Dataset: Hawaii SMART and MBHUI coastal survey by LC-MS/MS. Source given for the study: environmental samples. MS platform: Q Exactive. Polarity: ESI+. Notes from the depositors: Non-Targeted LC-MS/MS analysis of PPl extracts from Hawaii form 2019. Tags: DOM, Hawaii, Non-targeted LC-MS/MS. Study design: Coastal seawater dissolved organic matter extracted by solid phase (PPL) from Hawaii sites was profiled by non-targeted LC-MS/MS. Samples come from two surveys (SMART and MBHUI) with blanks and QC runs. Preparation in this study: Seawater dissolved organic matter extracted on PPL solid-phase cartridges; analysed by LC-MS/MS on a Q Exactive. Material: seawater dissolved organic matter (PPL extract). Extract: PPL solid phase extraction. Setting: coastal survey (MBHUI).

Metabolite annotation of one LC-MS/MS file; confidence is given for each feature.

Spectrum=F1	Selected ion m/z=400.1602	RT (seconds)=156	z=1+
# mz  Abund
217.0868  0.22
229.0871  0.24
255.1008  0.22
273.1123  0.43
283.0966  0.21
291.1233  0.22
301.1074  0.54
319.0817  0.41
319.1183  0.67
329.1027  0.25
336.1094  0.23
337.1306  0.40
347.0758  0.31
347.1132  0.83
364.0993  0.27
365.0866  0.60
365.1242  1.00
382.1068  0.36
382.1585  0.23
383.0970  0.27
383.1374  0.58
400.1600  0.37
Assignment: Ion formula C18H26NO9+; adduct and structure open. Confidence 1.00.
Peak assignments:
  217.0868 C13H13O3+ loss of C5H13NO6
  273.1123 C16H17O4+ loss of C2H9NO5
  283.0966 C17H15O4+ loss of CH11NO5
  291.1233 C16H19O5+ loss of C2H7NO4
  301.1074 C17H17O5+ loss of CH9NO4
  319.0817 C16H15O7+ loss of C2H11NO2
  319.1183 C17H19O6+ loss of CH7NO3
  329.1027 C18H17O6+ loss of H9NO3
  336.1094 C16H18NO7+ loss of C2H8O2
  347.1132 C18H19O7+ loss of 2 H2O + NH3
  365.1242 C18H21O8+ loss of H2O + NH3
  400.1600 C18H26NO9+ precursor

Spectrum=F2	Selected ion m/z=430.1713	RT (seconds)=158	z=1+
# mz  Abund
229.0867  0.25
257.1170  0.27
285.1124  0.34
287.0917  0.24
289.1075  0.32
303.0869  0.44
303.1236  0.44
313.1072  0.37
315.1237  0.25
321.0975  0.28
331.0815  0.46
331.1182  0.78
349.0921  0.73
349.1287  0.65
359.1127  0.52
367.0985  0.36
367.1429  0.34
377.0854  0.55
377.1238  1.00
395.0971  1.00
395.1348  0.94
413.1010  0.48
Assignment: C19H28NO10+; most likely C19H24O10 as [M+NH4]+. No structure assigned. Confidence 0.97.
Peak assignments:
  229.0867 C14H13O3+
  285.1124 C17H17O4+ loss of C2H11NO6
  287.0917 C16H15O5+ loss of C3H13NO5
  289.1075 C16H17O5+ loss of C3H11NO5
  303.0869 C16H15O6+ loss of C3H13NO4
  303.1236 C17H19O5+ loss of C2H9NO5
  313.1072 C18H17O5+ loss of CH11NO5
  315.1237 C18H19O5+ loss of CH9NO5
  321.0975 C16H17O7+ loss of C3H11NO3
  331.0815 C17H15O7+ loss of C2H13NO3
  331.1182 C18H19O6+ loss of CH9NO4
  349.0921 C17H17O8+ loss of C2H11NO2
  349.1287 C18H21O7+ loss of CH7NO3
  359.1127 C19H19O7+ loss of H9NO3
  377.1238 C19H21O8+ loss of 2 H2O + NH3
  395.1348 C19H23O9+ loss of H2O + NH3

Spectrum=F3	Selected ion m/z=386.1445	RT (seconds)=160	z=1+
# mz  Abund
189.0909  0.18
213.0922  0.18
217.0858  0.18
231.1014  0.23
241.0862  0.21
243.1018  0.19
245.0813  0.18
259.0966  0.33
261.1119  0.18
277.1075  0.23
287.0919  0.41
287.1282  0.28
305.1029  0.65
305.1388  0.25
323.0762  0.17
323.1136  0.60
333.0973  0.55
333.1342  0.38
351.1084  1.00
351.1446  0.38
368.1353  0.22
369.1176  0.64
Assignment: Ion formula C17H24NO9+; adduct and structure open. Confidence 1.00.
Peak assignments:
  189.0909 C12H13O2+ loss of C5H11NO7
  213.0922 C14H13O2+ loss of C3H11NO7
  217.0858 C13H13O3+ loss of C4H11NO6
  231.1014 C14H15O3+ loss of C3H9NO6
  241.0862 C15H13O3+ loss of C2H11NO6
  243.1018 C15H15O3+ loss of C2H9NO6
  245.0813 C14H13O4+ loss of C3H11NO5
  259.0966 C15H15O4+ loss of C2H9NO5
  277.1075 C15H17O5+ loss of C2H7NO4
  287.0919 C16H15O5+ loss of CH9NO4
  305.1029 C16H17O6+ loss of CH7NO3
  323.1136 C16H19O7+ loss of CH5NO2
  333.0973 C17H17O7+ loss of 2 H2O + NH3
  351.1084 C17H19O8+ loss of H2O + NH3
  368.1353 C17H22NO8+ loss of H2O

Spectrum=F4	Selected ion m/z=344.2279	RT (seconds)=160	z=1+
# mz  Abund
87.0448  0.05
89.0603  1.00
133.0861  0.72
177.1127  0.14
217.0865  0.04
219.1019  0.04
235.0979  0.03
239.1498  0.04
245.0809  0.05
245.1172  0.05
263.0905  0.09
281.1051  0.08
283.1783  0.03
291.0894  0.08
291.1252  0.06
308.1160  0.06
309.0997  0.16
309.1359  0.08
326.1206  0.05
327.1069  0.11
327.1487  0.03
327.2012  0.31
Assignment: heptaethylene glycol, OCCOCCOCCOCCOCCOCCOCCO or a close isomer (C14H30O8, [M+NH4]+). Confidence 0.90.
Chance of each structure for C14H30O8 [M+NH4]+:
  0.15 heptaethylene glycol, OCCOCCOCCOCCOCCOCCOCCO
  0.85 not listed
Peak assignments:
  87.0448 C4H7O2+
  89.0603 C4H9O2+
  133.0861 C6H13O3+
  177.1127 C8H17O4+ loss of C6H17NO4

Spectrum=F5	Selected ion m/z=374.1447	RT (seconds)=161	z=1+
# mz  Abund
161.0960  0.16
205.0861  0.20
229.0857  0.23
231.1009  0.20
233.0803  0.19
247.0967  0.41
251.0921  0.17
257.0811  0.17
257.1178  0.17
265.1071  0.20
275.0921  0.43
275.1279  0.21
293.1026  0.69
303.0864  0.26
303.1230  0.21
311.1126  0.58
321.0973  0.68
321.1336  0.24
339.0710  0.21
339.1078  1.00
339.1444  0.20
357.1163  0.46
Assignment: C16H24NO9+; most likely C16H20O9 as [M+NH4]+. No structure assigned. Confidence 0.98.
Peak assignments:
  161.0960 C11H13O+
  205.0861 C12H13O3+ loss of C4H11NO6
  247.0967 C14H15O4+ loss of C2H9NO5
  251.0921 C13H15O5+ loss of C3H9NO4
  257.0811 C15H13O4+ loss of CH11NO5
  265.1071 C14H17O5+ loss of C2H7NO4
  275.0921 C15H15O5+ loss of CH9NO4
  293.1026 C15H17O6+ loss of CH7NO3
  303.0864 C16H15O6+ loss of H9NO3
  311.1126 C15H19O7+ loss of CH5NO2
  321.0973 C16H17O7+ loss of 2 H2O + NH3
  339.1078 C16H19O8+ loss of H2O + NH3

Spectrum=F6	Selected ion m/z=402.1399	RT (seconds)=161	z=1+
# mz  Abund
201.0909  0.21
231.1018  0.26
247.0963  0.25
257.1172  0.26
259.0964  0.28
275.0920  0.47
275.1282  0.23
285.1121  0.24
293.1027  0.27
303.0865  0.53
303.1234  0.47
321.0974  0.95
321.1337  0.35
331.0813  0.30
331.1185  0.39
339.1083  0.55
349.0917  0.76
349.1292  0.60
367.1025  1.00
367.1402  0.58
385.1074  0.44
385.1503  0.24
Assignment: C17H24NO10+; most likely C17H20O10 as [M+NH4]+. No structure assigned. Confidence 0.96.
Peak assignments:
  201.0909 C13H13O2+
  231.1018 C14H15O3+ loss of C3H9NO7
  257.1172 C16H17O3+ loss of CH7NO7
  275.0920 C15H15O5+ loss of C2H9NO5
  275.1282 C16H19O4+ loss of CH5NO6
  293.1027 C15H17O6+ loss of C2H7NO4
  303.0865 C16H15O6+ loss of CH9NO4
  321.0974 C16H17O7+ loss of CH7NO3
  339.1083 C16H19O8+ loss of CH5NO2
  367.1025 C17H19O9+ loss of H2O + NH3

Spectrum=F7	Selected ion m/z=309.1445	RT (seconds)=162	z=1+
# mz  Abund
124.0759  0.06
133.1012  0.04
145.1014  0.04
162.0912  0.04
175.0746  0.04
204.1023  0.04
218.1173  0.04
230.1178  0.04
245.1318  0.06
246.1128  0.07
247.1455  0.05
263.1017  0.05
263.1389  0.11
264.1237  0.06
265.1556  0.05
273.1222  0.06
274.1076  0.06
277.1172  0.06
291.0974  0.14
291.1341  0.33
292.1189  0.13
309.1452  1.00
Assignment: Ion formula C15H21N2O5+; adduct and structure open. Confidence 0.99.
Peak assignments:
  124.0759 C7H10NO+ loss of C8H11NO4
  133.1012 C10H13+ loss of C5H8N2O5
  145.1014 C11H13+ loss of C4H8N2O5
  162.0912 C10H12NO+ loss of C5H9NO4
  204.1023 C12H14NO2+ loss of C3H7NO3
  230.1178 C14H16NO2+ loss of CH5NO3
  246.1128 C14H16NO3+ loss of CH5NO2
  247.1455 C14H19N2O2+ loss of CH2O3
  264.1237 C14H18NO4+ loss of CH3NO
  265.1556 C14H21N2O3+ loss of CO2
  274.1076 C15H16NO4+ loss of H2O + NH3
  291.1341 C15H19N2O4+ loss of H2O
  292.1189 C15H18NO5+ loss of NH3
  309.1452 C15H21N2O5+ precursor

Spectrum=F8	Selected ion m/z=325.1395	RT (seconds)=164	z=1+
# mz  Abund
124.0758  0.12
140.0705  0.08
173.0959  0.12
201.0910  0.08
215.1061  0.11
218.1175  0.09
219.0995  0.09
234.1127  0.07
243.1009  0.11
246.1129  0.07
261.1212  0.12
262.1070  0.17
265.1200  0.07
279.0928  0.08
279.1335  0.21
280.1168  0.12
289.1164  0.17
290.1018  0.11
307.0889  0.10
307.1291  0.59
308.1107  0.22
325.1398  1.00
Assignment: Ion formula C15H21N2O6+; adduct and structure open. Confidence 0.99.
Peak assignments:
  124.0758 C7H10NO+
  140.0705 C7H10NO2+ loss of C8H11NO4
  173.0959 C12H13O+ loss of C3H8N2O5
  201.0910 C13H13O2+ loss of C2H8N2O4
  218.1175 C13H16NO2+ loss of C2H5NO4
  234.1127 C13H16NO3+ loss of C2H5NO3
  246.1129 C14H16NO3+ loss of CH5NO3
  265.1200 C13H17N2O4+ loss of C2H4O2
  307.1291 C15H19N2O5+ loss of H2O
  325.1398 C15H21N2O6+ precursor

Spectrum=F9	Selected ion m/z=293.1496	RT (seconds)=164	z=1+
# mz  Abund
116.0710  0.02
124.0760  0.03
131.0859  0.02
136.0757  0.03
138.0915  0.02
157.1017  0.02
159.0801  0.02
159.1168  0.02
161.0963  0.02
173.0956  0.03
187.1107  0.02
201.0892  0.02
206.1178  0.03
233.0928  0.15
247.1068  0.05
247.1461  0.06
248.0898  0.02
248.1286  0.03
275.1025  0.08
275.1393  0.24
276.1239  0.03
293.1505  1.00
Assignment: Ion formula C15H21N2O4+; adduct and structure open. Confidence 0.99.
Peak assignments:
  116.0710 C5H10NO2+ loss of C10H11NO2
  124.0760 C7H10NO+ loss of C8H11NO3
  131.0859 C10H11+ loss of C5H10N2O4
  136.0757 C8H10NO+ loss of C7H11NO3
  138.0915 C8H12NO+ loss of C7H9NO3
  157.1017 C12H13+ loss of C3H8N2O4
  159.0801 C11H11O+ loss of C4H10N2O3
  159.1168 C12H15+ loss of C3H6N2O4
  161.0963 C11H13O+ loss of C4H8N2O3
  206.1178 C12H16NO2+ loss of C3H5NO2
  233.0928 C12H13N2O3+ loss of C3H8O
  248.1286 C14H18NO3+ loss of CH3NO
  275.1393 C15H19N2O3+ loss of H2O
  276.1239 C15H18NO4+ loss of NH3
  293.1505 C15H21N2O4+ precursor

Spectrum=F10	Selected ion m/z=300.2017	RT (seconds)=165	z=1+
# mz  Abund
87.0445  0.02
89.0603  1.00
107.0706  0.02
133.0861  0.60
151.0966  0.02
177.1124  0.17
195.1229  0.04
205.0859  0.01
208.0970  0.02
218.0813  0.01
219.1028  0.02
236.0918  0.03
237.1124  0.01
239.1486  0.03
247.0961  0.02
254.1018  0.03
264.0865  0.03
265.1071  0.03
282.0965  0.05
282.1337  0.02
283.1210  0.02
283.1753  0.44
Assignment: C12H26O7, seen as [M+NH4]+; assigned to Hexaethylene glycol, OCCOCCOCCOCCOCCOCCO. Class: Organooxygen compounds. Confidence 0.94.
Chance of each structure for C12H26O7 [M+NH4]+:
  0.94 Hexaethylene glycol, OCCOCCOCCOCCOCCOCCO
  0.06 not listed
Peak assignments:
  89.0603 C4H9O2+ (piece *CCOCCO)
  133.0861 C6H13O3+ (piece *CCOCCOCCO)
  283.1753 C12H27O7+ loss of NH3

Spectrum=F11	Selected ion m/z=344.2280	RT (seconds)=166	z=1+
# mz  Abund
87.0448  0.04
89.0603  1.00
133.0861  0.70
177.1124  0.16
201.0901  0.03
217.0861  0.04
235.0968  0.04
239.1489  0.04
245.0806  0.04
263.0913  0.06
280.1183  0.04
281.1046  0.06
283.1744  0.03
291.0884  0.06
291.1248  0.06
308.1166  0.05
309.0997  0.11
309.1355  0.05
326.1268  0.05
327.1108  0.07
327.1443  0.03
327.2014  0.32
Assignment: heptaethylene glycol, OCCOCCOCCOCCOCCOCCOCCO or a close isomer (C14H30O8, [M+NH4]+). Confidence 0.90.
Chance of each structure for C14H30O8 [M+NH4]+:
  0.15 heptaethylene glycol, OCCOCCOCCOCCOCCOCCOCCO
  0.85 not listed
Peak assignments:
  87.0448 C4H7O2+
  89.0603 C4H9O2+
  133.0861 C6H13O3+
  177.1124 C8H17O4+ loss of C6H17NO4

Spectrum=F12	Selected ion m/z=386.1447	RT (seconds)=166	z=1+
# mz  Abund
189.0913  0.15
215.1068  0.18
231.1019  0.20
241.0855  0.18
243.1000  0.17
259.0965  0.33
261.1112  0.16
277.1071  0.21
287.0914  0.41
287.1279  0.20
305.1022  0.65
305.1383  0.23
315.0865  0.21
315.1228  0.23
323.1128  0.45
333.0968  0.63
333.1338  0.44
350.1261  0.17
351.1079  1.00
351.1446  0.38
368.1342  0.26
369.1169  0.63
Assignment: Ion formula C17H24NO9+; adduct and structure open. Confidence 1.00.
Peak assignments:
  189.0913 C12H13O2+ loss of C5H11NO7
  215.1068 C14H15O2+ loss of C3H9NO7
  231.1019 C14H15O3+ loss of C3H9NO6
  259.0965 C15H15O4+ loss of C2H9NO5
  277.1071 C15H17O5+ loss of C2H7NO4
  305.1022 C16H17O6+ loss of CH7NO3
  315.0865 C17H15O6+ loss of H9NO3
  323.1128 C16H19O7+ loss of CH5NO2
  351.1079 C17H19O8+ loss of H2O + NH3
  368.1342 C17H22NO8+ loss of H2O

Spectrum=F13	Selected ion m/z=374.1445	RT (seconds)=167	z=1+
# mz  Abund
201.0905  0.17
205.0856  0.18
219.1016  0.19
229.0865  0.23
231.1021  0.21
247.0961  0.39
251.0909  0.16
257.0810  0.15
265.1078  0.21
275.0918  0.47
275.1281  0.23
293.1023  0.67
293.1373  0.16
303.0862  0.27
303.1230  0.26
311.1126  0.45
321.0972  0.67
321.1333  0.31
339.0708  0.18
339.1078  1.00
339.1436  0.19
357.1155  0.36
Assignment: C16H24NO9+; most likely C16H20O9 as [M+NH4]+. No structure assigned. Confidence 0.97.
Peak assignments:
  219.1016 C13H15O3+ loss of C3H9NO6
  229.0865 C14H13O3+ loss of C2H11NO6
  231.1021 C14H15O3+ loss of C2H9NO6
  257.0810 C15H13O4+ loss of CH11NO5
  265.1078 C14H17O5+ loss of C2H7NO4
  275.0918 C15H15O5+ loss of CH9NO4
  293.1023 C15H17O6+ loss of CH7NO3
  321.0972 C16H17O7+ loss of 2 H2O + NH3
  339.1078 C16H19O8+ loss of H2O + NH3

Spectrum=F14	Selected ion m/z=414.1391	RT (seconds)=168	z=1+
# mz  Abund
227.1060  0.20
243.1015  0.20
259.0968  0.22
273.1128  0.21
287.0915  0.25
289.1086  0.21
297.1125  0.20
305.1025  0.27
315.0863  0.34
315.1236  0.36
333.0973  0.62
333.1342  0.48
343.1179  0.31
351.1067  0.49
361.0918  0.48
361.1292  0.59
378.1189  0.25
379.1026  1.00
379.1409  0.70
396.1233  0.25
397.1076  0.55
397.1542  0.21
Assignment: Ion formula C18H24NO10+; adduct and structure open. Confidence 0.96.
Peak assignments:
  243.1015 C15H15O3+ loss of C3H9NO7
  259.0968 C15H15O4+ loss of C3H9NO6
  273.1128 C16H17O4+ loss of C2H7NO6
  287.0915 C16H15O5+ loss of C2H9NO5
  289.1086 C16H17O5+ loss of C2H7NO5
  305.1025 C16H17O6+ loss of C2H7NO4
  333.0973 C17H17O7+ loss of CH7NO3
  378.1189 C18H20NO8+ loss of 2 H2O
  379.1026 C18H19O9+ loss of H2O + NH3

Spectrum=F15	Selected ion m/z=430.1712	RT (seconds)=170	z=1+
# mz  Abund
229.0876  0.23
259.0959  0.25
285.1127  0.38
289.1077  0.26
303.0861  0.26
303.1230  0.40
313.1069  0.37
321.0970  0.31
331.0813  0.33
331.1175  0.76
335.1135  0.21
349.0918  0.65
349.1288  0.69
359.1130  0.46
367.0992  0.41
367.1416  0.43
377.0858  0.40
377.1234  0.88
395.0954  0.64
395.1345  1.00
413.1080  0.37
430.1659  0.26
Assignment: C19H28NO10+; most likely C19H24O10 as [M+NH4]+. No structure assigned. Confidence 0.98.
Peak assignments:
  229.0876 C14H13O3+
  285.1127 C17H17O4+ loss of C2H11NO6
  289.1077 C16H17O5+ loss of C3H11NO5
  303.1230 C17H19O5+ loss of C2H9NO5
  321.0970 C16H17O7+ loss of C3H11NO3
  335.1135 C17H19O7+ loss of C2H9NO3
  349.1288 C18H21O7+ loss of CH7NO3
  359.1130 C19H19O7+ loss of H9NO3
  377.1234 C19H21O8+ loss of 2 H2O + NH3
  395.1345 C19H23O9+ loss of H2O + NH3

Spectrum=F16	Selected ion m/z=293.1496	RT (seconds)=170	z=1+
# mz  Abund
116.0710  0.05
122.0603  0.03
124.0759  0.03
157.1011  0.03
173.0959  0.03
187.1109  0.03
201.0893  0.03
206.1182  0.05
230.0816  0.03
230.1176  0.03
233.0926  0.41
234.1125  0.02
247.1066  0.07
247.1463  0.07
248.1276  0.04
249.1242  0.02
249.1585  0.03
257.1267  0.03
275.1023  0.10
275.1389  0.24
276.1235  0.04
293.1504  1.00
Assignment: Ion formula C15H21N2O4+; adduct and structure open. Confidence 0.98.
Peak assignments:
  116.0710 C5H10NO2+ loss of C10H11NO2
  122.0603 C7H8NO+ loss of C8H13NO3
  124.0759 C7H10NO+ loss of C8H11NO3
  157.1011 C12H13+ loss of C3H8N2O4
  173.0959 C12H13O+ loss of C3H8N2O3
  206.1182 C12H16NO2+ loss of C3H5NO2
  230.0816 C13H12NO3+ loss of C2H9NO
  230.1176 C14H16NO2+ loss of CH5NO2
  233.0926 C12H13N2O3+ loss of C3H8O
  234.1125 C13H16NO3+ loss of C2H5NO
  249.1242 C13H17N2O3+ loss of C2H4O
  276.1235 C15H18NO4+ loss of NH3
  293.1504 C15H21N2O4+ precursor

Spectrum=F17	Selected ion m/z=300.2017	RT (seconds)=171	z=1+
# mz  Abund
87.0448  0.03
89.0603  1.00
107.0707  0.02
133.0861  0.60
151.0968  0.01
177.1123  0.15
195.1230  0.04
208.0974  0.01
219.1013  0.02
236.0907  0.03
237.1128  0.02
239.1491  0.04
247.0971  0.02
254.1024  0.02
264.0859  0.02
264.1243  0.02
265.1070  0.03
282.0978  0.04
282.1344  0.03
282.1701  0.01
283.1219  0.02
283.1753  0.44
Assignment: C12H26O7, seen as [M+NH4]+; assigned to Hexaethylene glycol, OCCOCCOCCOCCOCCOCCO. Class: Organooxygen compounds. Confidence 0.95.
Chance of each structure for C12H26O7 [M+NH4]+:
  0.95 Hexaethylene glycol, OCCOCCOCCOCCOCCOCCO
  0.05 not listed
Peak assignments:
  89.0603 C4H9O2+ (piece *CCOCCO)
  133.0861 C6H13O3+ (piece *CCOCCOCCO)
  283.1753 C12H27O7+ loss of NH3

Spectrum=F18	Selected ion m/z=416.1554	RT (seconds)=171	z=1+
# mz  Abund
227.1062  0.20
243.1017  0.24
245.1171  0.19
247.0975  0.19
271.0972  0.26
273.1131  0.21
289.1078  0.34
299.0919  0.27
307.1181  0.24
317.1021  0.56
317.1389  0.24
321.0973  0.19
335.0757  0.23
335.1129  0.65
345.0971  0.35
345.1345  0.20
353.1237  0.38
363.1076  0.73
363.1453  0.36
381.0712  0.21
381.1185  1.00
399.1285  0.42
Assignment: C18H26NO10+; most likely C18H22O10 as [M+NH4]+. No structure assigned. Confidence 0.97.
Peak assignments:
  243.1017 C15H15O3+ loss of C3H11NO7
  247.0975 C14H15O4+ loss of C4H11NO6
  271.0972 C16H15O4+ loss of C2H11NO6
  273.1131 C16H17O4+ loss of C2H9NO6
  289.1078 C16H17O5+ loss of C2H9NO5
  299.0919 C17H15O5+ loss of CH11NO5
  307.1181 C16H19O6+ loss of C2H7NO4
  317.1021 C17H17O6+ loss of CH9NO4
  321.0973 C16H17O7+ loss of C2H9NO3
  335.1129 C17H19O7+ loss of CH7NO3
  345.0971 C18H17O7+ loss of H9NO3
  353.1237 C17H21O8+ loss of CH5NO2
  363.1076 C18H19O8+ loss of 2 H2O + NH3
  381.1185 C18H21O9+ loss of H2O + NH3

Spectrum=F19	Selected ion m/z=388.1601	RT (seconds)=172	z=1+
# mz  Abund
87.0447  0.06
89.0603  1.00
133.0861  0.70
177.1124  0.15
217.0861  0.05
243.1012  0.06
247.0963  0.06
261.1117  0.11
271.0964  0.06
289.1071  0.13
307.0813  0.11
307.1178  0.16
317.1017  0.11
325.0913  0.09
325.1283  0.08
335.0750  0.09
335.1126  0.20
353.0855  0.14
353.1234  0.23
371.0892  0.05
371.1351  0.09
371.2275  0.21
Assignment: C17H26NO9+; most likely C17H22O9 as [M+NH4]+. No structure assigned. Confidence 0.99.
Peak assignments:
  87.0447 C4H7O2+
  89.0603 C4H9O2+
  133.0861 C6H13O3+
  177.1124 C8H17O4+
  307.1178 C16H19O6+ loss of CH7NO3
  325.1283 C16H21O7+ loss of CH5NO2
  353.1234 C17H21O8+ loss of H2O + NH3
  371.1351 C17H23O9+ loss of NH3

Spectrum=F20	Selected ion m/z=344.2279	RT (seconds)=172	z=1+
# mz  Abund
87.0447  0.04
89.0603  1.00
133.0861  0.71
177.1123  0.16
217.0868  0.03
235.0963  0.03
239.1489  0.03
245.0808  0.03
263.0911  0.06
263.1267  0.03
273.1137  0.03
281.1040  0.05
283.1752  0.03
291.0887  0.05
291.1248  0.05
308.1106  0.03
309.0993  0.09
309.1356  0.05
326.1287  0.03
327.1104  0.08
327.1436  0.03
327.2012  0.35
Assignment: heptaethylene glycol, OCCOCCOCCOCCOCCOCCOCCO or a close isomer (C14H30O8, [M+NH4]+). Confidence 0.90.
Chance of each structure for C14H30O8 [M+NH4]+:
  0.15 heptaethylene glycol, OCCOCCOCCOCCOCCOCCOCCO
  0.85 not listed
Peak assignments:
  87.0447 C4H7O2+
  89.0603 C4H9O2+
  133.0861 C6H13O3+
  177.1123 C8H17O4+ loss of C6H17NO4
